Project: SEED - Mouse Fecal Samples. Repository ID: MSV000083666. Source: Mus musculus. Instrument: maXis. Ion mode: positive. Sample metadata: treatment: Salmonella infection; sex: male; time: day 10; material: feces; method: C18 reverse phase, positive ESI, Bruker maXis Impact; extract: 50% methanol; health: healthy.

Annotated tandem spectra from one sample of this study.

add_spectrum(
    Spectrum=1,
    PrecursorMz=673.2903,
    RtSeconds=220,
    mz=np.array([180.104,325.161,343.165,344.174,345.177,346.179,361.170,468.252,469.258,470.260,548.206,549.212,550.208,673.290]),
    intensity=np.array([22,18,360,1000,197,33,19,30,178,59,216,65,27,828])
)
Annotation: Unknown.

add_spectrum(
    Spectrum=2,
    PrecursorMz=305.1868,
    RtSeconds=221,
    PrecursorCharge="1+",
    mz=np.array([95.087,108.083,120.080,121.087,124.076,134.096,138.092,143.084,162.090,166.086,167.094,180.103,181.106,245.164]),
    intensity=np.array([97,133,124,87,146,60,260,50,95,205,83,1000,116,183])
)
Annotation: The ion is C17H25N2O3+.
Fragment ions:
95.087 = C7H11+
120.080 = C8H10N+ loss of C9H15NO3
121.087 = C5H13O3+ loss of C12H12N2
124.076 = C7H10NO+ loss of C10H15NO2
134.096 = C9H12N+ loss of C8H13NO3
138.092 = C8H12NO+ loss of C9H13NO2
166.086 = C9H12NO2+ loss of C8H13NO
180.103 = C10H14NO2+ loss of C7H11NO

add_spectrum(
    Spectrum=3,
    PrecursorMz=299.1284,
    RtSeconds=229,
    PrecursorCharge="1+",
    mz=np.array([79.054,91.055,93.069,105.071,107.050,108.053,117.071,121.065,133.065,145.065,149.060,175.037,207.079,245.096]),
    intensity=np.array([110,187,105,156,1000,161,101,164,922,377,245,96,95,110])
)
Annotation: C18H18O4, [M+H]+: Enterolactone or an isomer (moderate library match). c1(CC2COC(=O)C2Cc2cccc(O)c2)cccc(O)c1.
Fragment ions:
79.054 = C6H7+
91.055 = C7H7+
105.071 = C8H9+ loss of C10H10O4
107.050 = C7H7O+ loss of C11H12O3
117.071 = C9H9+ loss of C9H10O4
121.065 = C8H9O+ loss of C10H10O3
133.065 = C9H9O+ loss of C9H10O3
145.065 = C10H9O+ loss of C8H10O3
149.060 = C9H9O2+ loss of C9H10O2
245.096 = C18H13O+ loss of 3 H2O

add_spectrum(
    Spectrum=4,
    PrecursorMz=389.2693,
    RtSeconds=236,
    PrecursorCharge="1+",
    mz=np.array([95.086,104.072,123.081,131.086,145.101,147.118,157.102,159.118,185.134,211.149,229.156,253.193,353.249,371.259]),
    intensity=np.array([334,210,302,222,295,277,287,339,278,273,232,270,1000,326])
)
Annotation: The ion is C24H37O4+. Class: Steroids and steroid derivatives.
Fragment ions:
95.086 = C7H11+
123.081 = C8H11O+
131.086 = C10H11+
145.101 = C11H13+
147.118 = C11H15+
157.102 = C12H13+
159.118 = C12H15+
185.134 = C14H17+
211.149 = C16H19+ loss of C8H18O4
353.249 = C24H33O2+ loss of 2 H2O
371.259 = C24H35O3+ loss of H2O

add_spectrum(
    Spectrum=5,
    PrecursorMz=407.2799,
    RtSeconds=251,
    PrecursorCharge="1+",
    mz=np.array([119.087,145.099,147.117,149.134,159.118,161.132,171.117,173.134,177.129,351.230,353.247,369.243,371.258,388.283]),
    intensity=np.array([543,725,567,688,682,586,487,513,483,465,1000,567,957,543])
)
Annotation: Likely formula C24H38O5 ([M+H]+, ion C24H39O5+).
Fragment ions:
119.087 = C9H11+
147.117 = C11H15+
149.134 = C11H17+
159.118 = C12H15+
161.132 = C12H17+
171.117 = C13H15+
173.134 = C13H17+
353.247 = C24H33O2+ loss of 3 H2O
371.258 = C24H35O3+ loss of 2 H2O

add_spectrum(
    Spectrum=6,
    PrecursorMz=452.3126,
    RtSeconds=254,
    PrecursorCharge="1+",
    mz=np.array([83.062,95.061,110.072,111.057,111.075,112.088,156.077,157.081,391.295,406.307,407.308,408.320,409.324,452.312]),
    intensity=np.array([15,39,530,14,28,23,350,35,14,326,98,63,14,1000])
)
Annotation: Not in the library, but it fragments like FA 18:2 amide of histidine offset by +34.0055 = +H2O2. Likely C24H41N3O5, observed as [M+H]+. Most simply two hydroxyls across a double bond, position undetermined. The scaffold is a hypothesis.
Fragment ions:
83.062 = C4H7N2+
95.061 = C5H7N2+
110.072 = C5H8N3+
112.088 = C5H10N3+
156.077 = C6H10N3O2+
406.307 = C23H40N3O3+ loss of CH2O2
452.312 = C24H42N3O5+ precursor

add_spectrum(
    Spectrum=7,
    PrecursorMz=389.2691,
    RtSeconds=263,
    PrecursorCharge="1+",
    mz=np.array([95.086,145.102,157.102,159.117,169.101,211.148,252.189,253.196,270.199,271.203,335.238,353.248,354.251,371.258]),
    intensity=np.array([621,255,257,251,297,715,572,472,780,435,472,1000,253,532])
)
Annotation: The ion is C24H37O4+. Class: Steroids and steroid derivatives.
Fragment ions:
95.086 = C7H11+
145.102 = C11H13+
157.102 = C12H13+
159.117 = C12H15+
169.101 = C13H13+
211.148 = C16H19+ loss of C8H18O4
252.189 = C19H24+•
253.196 = C19H25+ loss of C5H12O4
270.199 = C19H26O+•
335.238 = C24H31O+ loss of 3 H2O
353.248 = C24H33O2+ loss of 2 H2O
371.258 = C24H35O3+ loss of H2O

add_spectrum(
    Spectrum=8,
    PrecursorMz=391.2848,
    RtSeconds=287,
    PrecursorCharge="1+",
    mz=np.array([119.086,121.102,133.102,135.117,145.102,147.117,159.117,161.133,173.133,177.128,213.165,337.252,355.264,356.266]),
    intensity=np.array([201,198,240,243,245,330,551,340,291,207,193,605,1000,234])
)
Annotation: Likely formula C24H38O4 ([M+H]+, ion C24H39O4+). Class: Steroids and steroid derivatives.
Fragment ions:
119.086 = C9H11+
121.102 = C9H13+
133.102 = C10H13+
135.117 = C10H15+
145.102 = C11H13+
147.117 = C11H15+
159.117 = C12H15+
161.133 = C12H17+
173.133 = C13H17+
177.128 = C12H17O+
213.165 = C16H21+ loss of C8H18O4
337.252 = C24H33O+ loss of 3 H2O
355.264 = C24H35O2+ loss of 2 H2O
Chance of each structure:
CC(CCC(=O)O)C1CCC2C3CC(=O)C4CC(O)CCC4(C)C3CCC12C as [M+H]+, p=0.16
3beta,7beta-Dihydroxychol-5-en-24-oic Acid, CC(CCC(=O)O)C1CCC2C3C(O)C=C4CC(O)CCC4(C)C3CCC12C as [M+H]+, p=0.06
Muricholic acid, CC(CCC(=O)O)C1CCC2C3C(O)C(O)C4CC(O)CCC4(C)C3CCC12C as [M+H-H2O]+, p=0.04
12alpha-hydroxy-3-oxo-5beta-cholan-24-oate, CC(CCC(=O)O)C1CCC2C3CCC4CC(=O)CCC4(C)C3CC(O)C12C as [M+H]+, p=0.04
none of these, p=0.70

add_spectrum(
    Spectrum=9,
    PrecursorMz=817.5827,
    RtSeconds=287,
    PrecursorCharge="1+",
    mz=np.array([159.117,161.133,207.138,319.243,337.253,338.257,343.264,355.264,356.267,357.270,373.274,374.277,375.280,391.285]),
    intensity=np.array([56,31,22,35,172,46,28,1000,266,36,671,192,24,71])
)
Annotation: The ion is C48H81O10+. Class: Steroids and steroid derivatives.
Fragment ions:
159.117 = C12H15+
337.253 = C24H33O+
355.264 = C24H35O2+
373.274 = C24H37O3+
391.285 = C24H39O4+
Chance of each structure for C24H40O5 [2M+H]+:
cholic acid, CC(CCC(=O)O)C1CCC2C3C(O)CC4CC(O)CCC4(C)C3CC(O)C12C, p=0.30
none of these, p=0.70

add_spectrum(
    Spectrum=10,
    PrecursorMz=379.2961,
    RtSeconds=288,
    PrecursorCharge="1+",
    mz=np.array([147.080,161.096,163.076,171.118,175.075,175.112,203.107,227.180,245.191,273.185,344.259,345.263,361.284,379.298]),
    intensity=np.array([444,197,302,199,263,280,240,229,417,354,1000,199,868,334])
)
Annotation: Tentative composition C22H39N2O3+.
Fragment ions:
147.080 = C10H11O+
161.096 = C11H13O+
163.076 = C10H11O2+
171.118 = C13H15+
175.112 = C12H15O+
203.107 = C13H15O2+ loss of C9H24N2O
245.191 = C17H25O+ loss of C5H14N2O2
344.259 = C22H34NO2+ loss of H2O + NH3
361.284 = C22H37N2O2+ loss of H2O
379.298 = C22H39N2O3+ precursor

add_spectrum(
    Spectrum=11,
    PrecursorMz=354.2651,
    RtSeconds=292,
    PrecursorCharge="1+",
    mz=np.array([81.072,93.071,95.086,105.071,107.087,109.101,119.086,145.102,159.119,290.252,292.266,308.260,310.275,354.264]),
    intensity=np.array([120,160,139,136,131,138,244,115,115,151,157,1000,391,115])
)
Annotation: The ion is C20H36NO4+.
Fragment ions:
95.086 = C7H11+
105.071 = C8H9+
109.101 = C8H13+
119.086 = C9H11+
145.102 = C11H13+
292.266 = C19H34NO+ loss of CH2O3
308.260 = C19H34NO2+ loss of CH2O2
310.275 = C19H36NO2+ loss of CO2
354.264 = C20H36NO4+ precursor

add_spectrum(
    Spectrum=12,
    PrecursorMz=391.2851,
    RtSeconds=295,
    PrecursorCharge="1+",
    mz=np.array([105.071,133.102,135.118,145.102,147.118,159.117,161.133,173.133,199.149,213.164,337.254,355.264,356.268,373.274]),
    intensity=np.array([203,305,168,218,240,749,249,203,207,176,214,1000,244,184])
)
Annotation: The ion is C24H39O4+. Class: Steroids and steroid derivatives.
Fragment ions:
105.071 = C8H9+
133.102 = C10H13+
135.118 = C10H15+
145.102 = C11H13+
147.118 = C11H15+
159.117 = C12H15+
161.133 = C12H17+
173.133 = C13H17+
199.149 = C15H19+ loss of C9H20O4
213.164 = C16H21+ loss of C8H18O4
337.254 = C24H33O+ loss of 3 H2O
355.264 = C24H35O2+ loss of 2 H2O
373.274 = C24H37O3+ loss of H2O

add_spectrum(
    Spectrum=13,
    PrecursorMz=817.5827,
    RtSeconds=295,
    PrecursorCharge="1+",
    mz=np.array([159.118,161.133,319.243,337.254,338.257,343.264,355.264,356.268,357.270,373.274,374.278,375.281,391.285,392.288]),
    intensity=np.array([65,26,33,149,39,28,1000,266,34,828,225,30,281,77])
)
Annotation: The ion is C48H81O10+. Class: Steroids and steroid derivatives.
Fragment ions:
159.118 = C12H15+
337.254 = C24H33O+
355.264 = C24H35O2+
373.274 = C24H37O3+
391.285 = C24H39O4+
Chance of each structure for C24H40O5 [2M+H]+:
cholic acid, CC(CCC(=O)O)C1CCC2C3C(O)CC4CC(O)CCC4(C)C3CC(O)C12C, p=0.30
none of these, p=0.70

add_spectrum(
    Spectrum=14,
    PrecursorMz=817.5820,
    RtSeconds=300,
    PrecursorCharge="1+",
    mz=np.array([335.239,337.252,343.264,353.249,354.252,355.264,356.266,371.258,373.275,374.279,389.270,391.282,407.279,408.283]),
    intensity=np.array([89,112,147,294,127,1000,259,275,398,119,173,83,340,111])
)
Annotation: The ion is C48H81O10+.
Fragment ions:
335.239 = C24H31O+
337.252 = C24H33O+
343.264 = C23H35O2+
353.249 = C24H33O2+
355.264 = C24H35O2+
371.258 = C24H35O3+
373.275 = C24H37O3+
389.270 = C24H37O4+
407.279 = C24H39O5+
Chance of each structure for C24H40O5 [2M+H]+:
Muricholic acid, CC(CCC(=O)O)C1CCC2C3C(O)C(O)C4CC(O)CCC4(C)C3CCC12C, p=0.30
CC(CCC(=O)O)C1CCC2C3C(O)CC4CC(O)CCC4(C)C3C(O)CC12C, p=0.07
none of these, p=0.63

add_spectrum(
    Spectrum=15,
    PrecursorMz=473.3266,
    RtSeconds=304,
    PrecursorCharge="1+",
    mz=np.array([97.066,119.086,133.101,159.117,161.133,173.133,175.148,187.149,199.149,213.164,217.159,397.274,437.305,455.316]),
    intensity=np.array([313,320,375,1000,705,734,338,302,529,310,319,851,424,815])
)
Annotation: The ion is C29H45O5+.
Fragment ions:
97.066 = C6H9O+
119.086 = C9H11+
133.101 = C10H13+
159.117 = C12H15+
161.133 = C12H17+
173.133 = C13H17+
175.148 = C13H19+
187.149 = C14H19+
199.149 = C15H19+
213.164 = C16H21+
217.159 = C15H21O+
397.274 = C26H37O3+ loss of C3H8O2
437.305 = C29H41O3+ loss of 2 H2O
455.316 = C29H43O4+ loss of H2O

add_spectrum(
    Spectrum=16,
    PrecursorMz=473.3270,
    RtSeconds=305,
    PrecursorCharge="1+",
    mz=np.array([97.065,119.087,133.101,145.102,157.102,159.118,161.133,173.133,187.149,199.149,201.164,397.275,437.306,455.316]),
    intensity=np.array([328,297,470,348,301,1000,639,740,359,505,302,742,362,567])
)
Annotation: The ion is C29H45O5+.
Fragment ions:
97.065 = C6H9O+
119.087 = C9H11+
133.101 = C10H13+
145.102 = C11H13+
157.102 = C12H13+
159.118 = C12H15+
161.133 = C12H17+
173.133 = C13H17+
187.149 = C14H19+
199.149 = C15H19+
201.164 = C15H21+
397.275 = C26H37O3+ loss of C3H8O2
437.306 = C29H41O3+ loss of 2 H2O
455.316 = C29H43O4+ loss of H2O

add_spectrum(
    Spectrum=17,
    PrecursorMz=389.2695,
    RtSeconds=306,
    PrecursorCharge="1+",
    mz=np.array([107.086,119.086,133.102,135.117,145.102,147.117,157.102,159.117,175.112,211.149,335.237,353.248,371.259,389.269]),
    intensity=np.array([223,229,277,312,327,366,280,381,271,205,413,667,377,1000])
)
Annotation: The ion is C24H37O4+. Class: Steroids and steroid derivatives.
Fragment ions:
107.086 = C8H11+
119.086 = C9H11+
133.102 = C10H13+
135.117 = C10H15+
145.102 = C11H13+
147.117 = C11H15+
157.102 = C12H13+
159.117 = C12H15+
175.112 = C12H15O+
211.149 = C16H19+ loss of C8H18O4
335.237 = C24H31O+ loss of 3 H2O
353.248 = C24H33O2+ loss of 2 H2O
371.259 = C24H35O3+ loss of H2O
389.269 = C24H37O4+ precursor

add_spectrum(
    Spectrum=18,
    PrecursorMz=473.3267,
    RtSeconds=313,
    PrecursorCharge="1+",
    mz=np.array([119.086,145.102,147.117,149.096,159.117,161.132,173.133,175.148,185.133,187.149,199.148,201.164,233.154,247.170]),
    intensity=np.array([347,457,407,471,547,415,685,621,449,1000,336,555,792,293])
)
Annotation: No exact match. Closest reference: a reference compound, C=C(C)C1CCC2(C(=O)O)CCC3(C)C(CCC4C5(C)CCC(=O)C(C)(C)C5C(O)CC43C)C12 ([M+H]+ 471.3469), shifted by +1.9793 (+O -CH2). Ion C29H45O5+, neutral C29H44O5. Treat the relationship as a lead only.
Fragment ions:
119.086 = C9H11+
145.102 = C11H13+
147.117 = C11H15+
149.096 = C10H13O+
159.117 = C12H15+
161.132 = C12H17+
173.133 = C13H17+
175.148 = C13H19+
185.133 = C14H17+
187.149 = C14H19+
199.148 = C15H19+
201.164 = C15H21+
233.154 = C15H21O2+

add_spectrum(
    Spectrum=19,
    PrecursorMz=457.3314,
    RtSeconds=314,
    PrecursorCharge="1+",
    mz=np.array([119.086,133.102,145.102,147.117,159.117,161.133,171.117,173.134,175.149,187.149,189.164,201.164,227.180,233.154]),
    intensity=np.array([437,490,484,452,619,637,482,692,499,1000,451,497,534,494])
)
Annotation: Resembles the [M+H-2H2O]+ spectrum of a known compound (CC(CCC(=O)O)C1CCC2C3C(O)C(C)C4CC(O)CCC4(C)C3CC(O)C12C, m/z 387.2894); the precursor differs by +C4H6O. That gives C29H45O4+. The scaffold is a hypothesis.
Fragment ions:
119.086 = C9H11+
133.102 = C10H13+
145.102 = C11H13+
147.117 = C11H15+
159.117 = C12H15+
161.133 = C12H17+
171.117 = C13H15+
173.134 = C13H17+
175.149 = C13H19+
187.149 = C14H19+
189.164 = C14H21+
201.164 = C15H21+
227.180 = C17H23+

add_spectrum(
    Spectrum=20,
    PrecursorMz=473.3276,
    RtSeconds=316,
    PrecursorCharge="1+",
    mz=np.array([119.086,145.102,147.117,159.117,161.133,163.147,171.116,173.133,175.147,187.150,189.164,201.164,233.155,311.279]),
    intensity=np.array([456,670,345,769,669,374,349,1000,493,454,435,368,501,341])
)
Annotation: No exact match. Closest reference: ilexgeninA, CC1CCC2(C(=O)O)CCC3(C)C(=CCC4C5(C)CCC(O)C(C)(C(=O)O)C5CCC43C)C2C1(C)O ([M+H]+ 503.3367), shifted by -30.0106 (-CH2O). Likely C29H44O5, observed as [M+H]+. The link is tentative.
Fragment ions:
119.086 = C9H11+
145.102 = C11H13+
147.117 = C11H15+
159.117 = C12H15+
161.133 = C12H17+
173.133 = C13H17+
189.164 = C14H21+
201.164 = C15H21+

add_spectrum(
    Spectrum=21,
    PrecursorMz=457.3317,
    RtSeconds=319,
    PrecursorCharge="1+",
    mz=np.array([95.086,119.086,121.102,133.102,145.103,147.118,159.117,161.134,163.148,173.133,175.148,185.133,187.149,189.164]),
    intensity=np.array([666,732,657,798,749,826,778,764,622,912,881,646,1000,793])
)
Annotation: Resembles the [M+H]+ spectrum of Betulonic acid (C=C(C)C1CCC2(C(=O)O)CCC3(C)C(CCC4C5(C)CCC(=O)C(C)(C)C5CCC43C)C12, m/z 455.3520); the precursor differs by +O -CH2. That gives C29H44O4 ([M+H]+). The link is tentative.
Fragment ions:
95.086 = C7H11+
119.086 = C9H11+
121.102 = C9H13+
133.102 = C10H13+
145.103 = C11H13+
147.118 = C11H15+
159.117 = C12H15+
161.134 = C12H17+
163.148 = C12H19+
173.133 = C13H17+
175.148 = C13H19+
185.133 = C14H17+
187.149 = C14H19+
189.164 = C14H21+

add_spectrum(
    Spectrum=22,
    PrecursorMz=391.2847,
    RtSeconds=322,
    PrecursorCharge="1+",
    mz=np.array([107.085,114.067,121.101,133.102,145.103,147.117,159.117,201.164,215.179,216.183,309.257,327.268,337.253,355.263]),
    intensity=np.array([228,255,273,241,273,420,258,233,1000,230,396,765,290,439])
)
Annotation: [M+H]+ of 12-Ketolithocholic acid (C24H38O4); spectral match. CC(CCC(=O)O)C1CCC2C3CCC4CC(O)CCC4(C)C3CC(=O)C12C A positional isomer or stereoisomer could give the same spectrum. Belongs to Lipids and lipid-like molecules > Steroids and steroid derivatives.
Fragment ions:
107.085 = C8H11+
121.101 = C9H13+
133.102 = C10H13+
147.117 = C11H15+
159.117 = C12H15+
201.164 = C15H21+ loss of C9H18O4
215.179 = C16H23+ loss of C8H16O4
327.268 = C23H35O+ loss of CH2O2 + H2O
337.253 = C24H33O+ loss of 3 H2O
355.263 = C24H35O2+ loss of 2 H2O

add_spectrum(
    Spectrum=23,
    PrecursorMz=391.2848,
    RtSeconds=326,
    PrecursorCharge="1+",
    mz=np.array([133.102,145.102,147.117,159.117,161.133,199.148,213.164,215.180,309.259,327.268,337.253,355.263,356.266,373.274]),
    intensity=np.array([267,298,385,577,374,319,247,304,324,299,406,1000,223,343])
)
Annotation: Likely formula C24H38O4 ([M+H]+, ion C24H39O4+). Class: Steroids and steroid derivatives.
Fragment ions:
133.102 = C10H13+
145.102 = C11H13+
147.117 = C11H15+
159.117 = C12H15+
161.133 = C12H17+
199.148 = C15H19+ loss of C9H20O4
213.164 = C16H21+ loss of C8H18O4
215.180 = C16H23+ loss of C8H16O4
309.259 = C23H33+ loss of CH6O4
327.268 = C23H35O+ loss of CH2O2 + H2O
337.253 = C24H33O+ loss of 3 H2O
355.263 = C24H35O2+ loss of 2 H2O
373.274 = C24H37O3+ loss of H2O
Chance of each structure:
CC(CCC(=O)O)C1CCC2C3CC(=O)C4CC(O)CCC4(C)C3CCC12C as [M+H]+, p=0.16
3beta,7beta-Dihydroxychol-5-en-24-oic Acid, CC(CCC(=O)O)C1CCC2C3C(O)C=C4CC(O)CCC4(C)C3CCC12C as [M+H]+, p=0.06
Muricholic acid, CC(CCC(=O)O)C1CCC2C3C(O)C(O)C4CC(O)CCC4(C)C3CCC12C as [M+H-H2O]+, p=0.04
12alpha-hydroxy-3-oxo-5beta-cholan-24-oate, CC(CCC(=O)O)C1CCC2C3CCC4CC(=O)CCC4(C)C3CC(O)C12C as [M+H]+, p=0.04
none of these, p=0.70

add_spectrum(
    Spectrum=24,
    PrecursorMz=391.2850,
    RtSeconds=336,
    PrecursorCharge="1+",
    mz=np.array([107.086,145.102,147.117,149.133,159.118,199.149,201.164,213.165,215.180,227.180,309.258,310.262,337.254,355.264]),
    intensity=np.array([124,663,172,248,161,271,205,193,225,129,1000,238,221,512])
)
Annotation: 12-Ketolithocholic acid, C24H38O4, [M+H]+, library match (level 2). SMILES CC(CCC(=O)O)C1CCC2C3CCC4CC(O)CCC4(C)C3CC(=O)C12C. Belongs to Lipids and lipid-like molecules > Steroids and steroid derivatives.
Fragment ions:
107.086 = C8H11+
145.102 = C11H13+
147.117 = C11H15+
149.133 = C11H17+
159.118 = C12H15+
199.149 = C15H19+ loss of C9H20O4
201.164 = C15H21+ loss of C9H18O4
213.165 = C16H21+ loss of C8H18O4
215.180 = C16H23+ loss of C8H16O4
227.180 = C17H23+ loss of C7H16O4
309.258 = C23H33+ loss of CH6O4
337.254 = C24H33O+ loss of 3 H2O
355.264 = C24H35O2+ loss of 2 H2O

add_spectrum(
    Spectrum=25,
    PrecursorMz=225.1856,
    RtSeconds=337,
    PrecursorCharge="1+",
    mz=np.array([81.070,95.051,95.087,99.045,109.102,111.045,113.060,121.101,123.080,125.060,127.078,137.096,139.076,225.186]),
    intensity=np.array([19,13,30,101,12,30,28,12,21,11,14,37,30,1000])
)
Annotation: Likely formula C14H24O2 ([M+H]+, ion C14H25O2+).
Fragment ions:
81.070 = C6H9+ loss of C8H16O2
95.087 = C7H11+ loss of C7H14O2
99.045 = C5H7O2+ loss of C9H18
109.102 = C8H13+ loss of C6H12O2
111.045 = C6H7O2+ loss of C8H18
113.060 = C6H9O2+ loss of C8H16
121.101 = C9H13+ loss of C5H12O2
123.080 = C8H11O+ loss of C6H14O
125.060 = C7H9O2+ loss of C7H16
137.096 = C9H13O+ loss of C5H12O
139.076 = C8H11O2+ loss of C6H14
225.186 = C14H25O2+ precursor

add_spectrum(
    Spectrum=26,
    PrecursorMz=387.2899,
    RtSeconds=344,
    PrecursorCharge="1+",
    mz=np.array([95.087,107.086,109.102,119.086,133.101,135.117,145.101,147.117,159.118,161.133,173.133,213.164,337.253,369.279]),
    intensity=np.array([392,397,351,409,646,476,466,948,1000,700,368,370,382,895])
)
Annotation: The ion is C25H39O3+. Class: Steroids and steroid derivatives.
Fragment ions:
107.086 = C8H11+
109.102 = C8H13+
119.086 = C9H11+
133.101 = C10H13+
135.117 = C10H15+
145.101 = C11H13+
147.117 = C11H15+
159.118 = C12H15+
161.133 = C12H17+
173.133 = C13H17+
213.164 = C16H21+ loss of C9H18O3
337.253 = C24H33O+ loss of CH6O2
369.279 = C25H37O2+ loss of H2O

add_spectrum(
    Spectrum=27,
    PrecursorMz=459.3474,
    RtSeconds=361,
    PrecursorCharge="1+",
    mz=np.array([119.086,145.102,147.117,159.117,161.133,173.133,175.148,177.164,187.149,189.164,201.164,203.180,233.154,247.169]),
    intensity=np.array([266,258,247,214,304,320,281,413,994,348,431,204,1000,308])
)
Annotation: Likely formula C29H46O4 ([M+H]+, ion C29H47O4+). Class: Prenol lipids.
Fragment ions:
119.086 = C9H11+
145.102 = C11H13+
147.117 = C11H15+
159.117 = C12H15+
161.133 = C12H17+
173.133 = C13H17+
175.148 = C13H19+
177.164 = C13H21+
187.149 = C14H19+
189.164 = C14H21+
201.164 = C15H21+
203.180 = C15H23+
233.154 = C15H21O2+
247.169 = C16H23O2+

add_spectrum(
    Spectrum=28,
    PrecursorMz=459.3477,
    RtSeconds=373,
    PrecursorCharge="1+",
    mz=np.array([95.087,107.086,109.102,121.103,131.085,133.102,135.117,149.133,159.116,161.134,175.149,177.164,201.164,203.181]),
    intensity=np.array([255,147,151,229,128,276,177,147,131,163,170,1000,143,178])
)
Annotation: Likely formula C29H46O4 ([M+H]+, ion C29H47O4+). Class: Prenol lipids.
Fragment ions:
107.086 = C8H11+
109.102 = C8H13+
121.103 = C9H13+
131.085 = C10H11+
133.102 = C10H13+
135.117 = C10H15+
149.133 = C11H17+
175.149 = C13H19+
177.164 = C13H21+
201.164 = C15H21+
203.181 = C15H23+

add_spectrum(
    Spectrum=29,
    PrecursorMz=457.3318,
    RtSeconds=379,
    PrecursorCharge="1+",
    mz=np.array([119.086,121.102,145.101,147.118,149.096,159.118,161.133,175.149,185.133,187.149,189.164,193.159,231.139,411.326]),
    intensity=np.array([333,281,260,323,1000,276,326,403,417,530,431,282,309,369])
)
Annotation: Level 3: related to the [M+H]+ ion of Betulonic acid, C=C(C)C1CCC2(C(=O)O)CCC3(C)C(CCC4C5(C)CCC(=O)C(C)(C)C5CCC43C)C12, with +O -CH2 (+1.9793 Da). Ion C29H45O4+, neutral C29H44O4. Treat the relationship as a lead only.
Fragment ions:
119.086 = C9H11+
121.102 = C9H13+
145.101 = C11H13+
147.118 = C11H15+
149.096 = C10H13O+
159.118 = C12H15+
161.133 = C12H17+
175.149 = C13H19+
185.133 = C14H17+
187.149 = C14H19+
189.164 = C14H21+
193.159 = C13H21O+
411.326 = C28H43O2+ loss of CH2O2

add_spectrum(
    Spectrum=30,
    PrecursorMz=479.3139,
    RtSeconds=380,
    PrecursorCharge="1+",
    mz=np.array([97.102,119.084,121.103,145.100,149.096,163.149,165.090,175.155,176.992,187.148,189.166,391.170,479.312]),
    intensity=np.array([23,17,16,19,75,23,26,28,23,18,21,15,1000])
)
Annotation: The ion is C29H44NaO4+. This ion alone may not settle the call.
Fragment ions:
97.102 = C7H13+
149.096 = C10H13O+
163.149 = C12H19+
165.090 = C8H14NaO2+
187.148 = C14H19+
479.312 = C29H44NaO4+ precursor

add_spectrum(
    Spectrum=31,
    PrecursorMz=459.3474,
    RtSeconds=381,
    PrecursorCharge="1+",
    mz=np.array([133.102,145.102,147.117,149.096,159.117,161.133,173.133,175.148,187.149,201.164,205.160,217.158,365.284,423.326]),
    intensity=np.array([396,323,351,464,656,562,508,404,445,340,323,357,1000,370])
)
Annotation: Likely formula C29H46O4 ([M+H]+, ion C29H47O4+).
Fragment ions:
133.102 = C10H13+
145.102 = C11H13+
147.117 = C11H15+
149.096 = C10H13O+
159.117 = C12H15+
161.133 = C12H17+
173.133 = C13H17+
175.148 = C13H19+
187.149 = C14H19+
201.164 = C15H21+
205.160 = C14H21O+
365.284 = C26H37O+ loss of C3H10O3
423.326 = C29H43O2+ loss of 2 H2O

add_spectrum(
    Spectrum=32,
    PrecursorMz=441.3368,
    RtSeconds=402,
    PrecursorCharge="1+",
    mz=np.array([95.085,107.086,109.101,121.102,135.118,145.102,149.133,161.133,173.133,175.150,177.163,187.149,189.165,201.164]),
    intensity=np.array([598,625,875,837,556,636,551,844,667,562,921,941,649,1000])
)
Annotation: The ion is C29H45O3+. Class: Prenol lipids.
Fragment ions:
95.085 = C7H11+
107.086 = C8H11+
109.101 = C8H13+
121.102 = C9H13+
135.118 = C10H15+
145.102 = C11H13+
149.133 = C11H17+
161.133 = C12H17+
173.133 = C13H17+
175.150 = C13H19+
177.163 = C13H21+
187.149 = C14H19+
189.165 = C14H21+
201.164 = C15H21+

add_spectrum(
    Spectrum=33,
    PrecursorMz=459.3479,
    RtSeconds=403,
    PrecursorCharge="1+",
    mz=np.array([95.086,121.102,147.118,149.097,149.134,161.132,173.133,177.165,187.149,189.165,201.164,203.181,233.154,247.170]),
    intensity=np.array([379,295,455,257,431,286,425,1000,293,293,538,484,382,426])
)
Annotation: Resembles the [M+H-H2O]+ spectrum of Obeticholic acid (CCC1C(O)C2C3CCC(C(C)CCC(=O)O)C3(C)CCC2C2(C)CCC(O)CC12, m/z 403.3207); the precursor differs by +C3H4O. That gives C29H47O4+. The link is tentative.
Fragment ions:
95.086 = C7H11+
121.102 = C9H13+
147.118 = C11H15+
149.097 = C10H13O+
149.134 = C11H17+
161.132 = C12H17+
173.133 = C13H17+
177.165 = C13H21+
187.149 = C14H19+
189.165 = C14H21+
201.164 = C15H21+
203.181 = C15H23+
233.154 = C15H21O2+
